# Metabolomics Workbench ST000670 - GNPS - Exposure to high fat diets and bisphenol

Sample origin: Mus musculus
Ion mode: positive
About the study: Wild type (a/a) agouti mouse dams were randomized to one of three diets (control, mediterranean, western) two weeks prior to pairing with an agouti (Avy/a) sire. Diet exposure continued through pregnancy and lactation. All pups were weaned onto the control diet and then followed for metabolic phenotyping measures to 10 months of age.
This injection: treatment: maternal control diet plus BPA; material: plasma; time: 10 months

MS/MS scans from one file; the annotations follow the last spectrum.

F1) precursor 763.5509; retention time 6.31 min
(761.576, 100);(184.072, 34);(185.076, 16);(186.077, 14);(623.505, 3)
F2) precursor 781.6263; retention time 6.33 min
(184.073, 100) C5H15NO4P+;(758.568, 38);(759.572, 14);(722.479, 6);(598.487, 5)
F3) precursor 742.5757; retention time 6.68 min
(742.574, 100) C42H81NO7P+ precursor;(184.074, 24) C5H15NO4P+;(601.519, 15) C39H69O4+;(732.609, 5);(734.568, 1)
F4) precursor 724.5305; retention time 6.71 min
(724.528, 100) C41H75NO7P+ precursor;(361.275, 39) C23H37O3+;(364.262, 21);(583.508, 12) C39H67O3+;(484.283, 4) C25H43NO6P+;(279.268, 2) C19H35O+;(706.517, 2) C41H73NO6P+ loss of H2O;(266.284, 2);(203.179, 1);(269.226, 1)
F5) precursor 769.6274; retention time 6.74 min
(184.074, 100) C5H15NO4P+;(760.586, 75);(761.590, 69);(185.076, 11);(762.592, 10);(628.538, 8)
F6) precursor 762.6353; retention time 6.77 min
(184.073, 100) C5H15NO4P+;(185.076, 42);(186.078, 21);(760.150, 9);(125.000, 4) C2H6O4P+
F7) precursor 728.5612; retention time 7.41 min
(728.559, 100) C41H79NO7P+ precursor;(337.274, 51) C21H37O3+;(392.293, 23);(587.539, 14) C39H71O3+;(460.282, 3) C23H43NO6P+;(307.299, 2) C21H39O+;(294.315, 2) C20H40N+;(710.550, 2)
F8) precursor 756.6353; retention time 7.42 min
(738.626, 100) C44H84NO7+ loss of H2O;(615.564, 60);(576.573, 43) C38H74NO2+;(756.631, 35) C44H86NO8+ precursor;(264.269, 29) C18H34N+;(728.559, 22);(558.561, 11) C38H72NO+;(337.274, 11) C21H37O3+;(614.560, 8);(594.582, 6) C38H76NO3+
F9) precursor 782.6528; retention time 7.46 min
(764.640, 100) C46H86NO7+ loss of H2O;(602.587, 45) C40H76NO2+;(782.642, 29) C46H88NO8+ precursor;(184.073, 26) C9H12O4+•;(264.268, 25) C18H34N+;(766.609, 15);(584.575, 11) C40H74NO+;(641.575, 7) C39H77O6+;(620.598, 6) C40H78NO3+
F10) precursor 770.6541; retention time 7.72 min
(752.639, 100) C45H86NO7+ loss of H2O;(750.557, 68);(590.585, 50) C39H76NO2+;(250.252, 32) C17H32N+;(750.626, 20);(721.503, 19);(572.576, 14) C39H74NO+;(608.596, 7) C39H78NO3+;(629.581, 5);(184.073, 5)
F11) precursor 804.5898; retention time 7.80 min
(804.590, 100) C47H83NO7P+ precursor;(385.274, 24);(420.324, 12);(663.570, 7);(184.073, 3) C5H15NO4P+;(508.283, 2) C27H43NO6P+;(335.331, 1) C23H43O+;(786.582, 1) C47H81NO6P+ loss of H2O;(761.543, 1) C45H78O7P+ loss of C2H5N;(802.026, 1)
F12) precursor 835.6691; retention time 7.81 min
(835.666, 100) C47H93N2NaO6P+ precursor;(776.592, 21) C44H84NNaO6P+ loss of C3H9N;(652.599, 12);(813.683, 8);(184.074, 7);(832.995, 1);(795.671, 1)
F13) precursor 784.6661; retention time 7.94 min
(766.656, 100) C46H88NO7+ loss of H2O;(604.604, 46) C40H78NO2+;(784.664, 45) C46H90NO8+ precursor;(264.269, 27) C18H34N+;(586.592, 11) C40H76NO+;(622.614, 6) C40H80NO3+;(643.594, 5)
F14) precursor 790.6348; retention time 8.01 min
(790.631, 100) C44H89NO8P+ precursor;(184.073, 20) C5H15NO4P+;(786.599, 10);(788.099, 1)
F15) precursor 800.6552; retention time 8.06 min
(800.652, 100) C46H91NO7P+ precursor;(758.573, 41);(184.073, 30) C5H15NO4P+;(617.584, 16) C41H77O3+;(617.511, 3)
F16) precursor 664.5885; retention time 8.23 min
(664.592, 100) C41H78NO5+ precursor;(629.548, 70) C41H73O4+ loss of H2O + NH3;(576.535, 51) C37H70NO3+ loss of C4H8O2;(553.458, 39);(367.320, 39) C23H43O3+;(589.532, 36);(337.274, 30) C21H37O3+;(339.290, 25) C21H39O3+;(647.561, 17) C41H75O5+ loss of NH3;(365.303, 17) C23H41O3+
F17) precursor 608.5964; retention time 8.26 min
(590.587, 100) C39H76NO2+ loss of H2O;(250.253, 38) C17H32N+;(413.267, 29);(569.438, 21);(608.595, 18) C39H78NO3+ precursor;(264.268, 11) C18H34N+;(572.576, 9) C39H74NO+ loss of 2 H2O;(560.577, 5) C38H74NO+ loss of CH4O2;(268.264, 4) C17H34NO+;(238.254, 3)
F18) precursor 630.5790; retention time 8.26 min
(630.578, 100) C39H77NNaO3+ precursor;(590.587, 54);(250.253, 32) C17H32N+;(608.599, 13);(569.437, 12);(413.267, 10);(572.575, 8);(268.263, 6) C17H34NO+;(264.269, 5) C18H34N+;(238.251, 4)
F19) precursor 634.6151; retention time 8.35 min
(616.602, 100) C41H78NO2+ loss of H2O;(250.252, 27) C17H32N+;(634.611, 23) C41H80NO3+ precursor;(262.252, 16) C18H32N+;(264.269, 10) C18H34N+;(598.593, 9) C41H76NO+ loss of 2 H2O;(268.264, 5) C17H34NO+
F20) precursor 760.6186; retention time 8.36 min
(619.604, 100) C41H79O3+;(184.073, 33) C5H15NO4P+;(616.604, 3)

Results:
F1 (763.5509): Unassigned.
F2 (781.6263): Lipid SM 40:4;O2 (C45H85N2O6P, [M+H]+); chains and positions are not fixed.
F3 (742.5757): [M+H]+ of PC O-34:3, C42H80NO7P (rule-based lipid annotation). Sum composition; the individual chains are not resolved.
F4 (724.5305): The ion is C41H75NO7P+. Class: Glycerophospholipids.
F5 (769.6274): Precursor ion composition C44H86N2O6P+; no structure assigned.
F6 (762.6353): Level 3: PC O-35:0 | C43H88NO7P | [M+H]+. Sum composition; the individual chains are not resolved.
F7 (728.5612): The ion is C41H79NO7P+.
F8 (756.6353): Lipid HexCer 38:1;O2 (C44H85NO8, [M+H]+); chains and positions are not fixed.
F9 (782.6528): Ion C46H88NO8+, likely [M+H]+ of C46H87NO8; structure open.
F10 (770.6541): Ion C45H88NO8+, likely [M+H]+ of C45H87NO8; structure open.
F11 (804.5898): The ion is C47H83NO7P+. Class: Glycerophospholipids.
F12 (835.6691): Lipid SM 42:2;O2 (C47H93N2O6P, [M+Na]+); chains and positions are not fixed.
F13 (784.6661): The ion is C46H90NO8+.
F14 (790.6348): The ion is C44H89NO8P+.
F15 (800.6552): [M+H]+ of PC O-38:2, C46H90NO7P (rule-based lipid annotation). Only the total of carbons and double bonds is known.
F16 (664.5885): The ion is C41H78NO5+.
F17 (608.5964): The ion is C39H78NO3+. Class: Sphingolipids.
F18 (630.5790): Ion C39H77NNaO3+, likely [M+Na]+ of C39H77NO3; structure open.
F19 (634.6151): Ion C41H80NO3+, likely [M+H]+ of C41H79NO3; structure open.
F20 (760.6186): The ion is C43H87NO7P+.
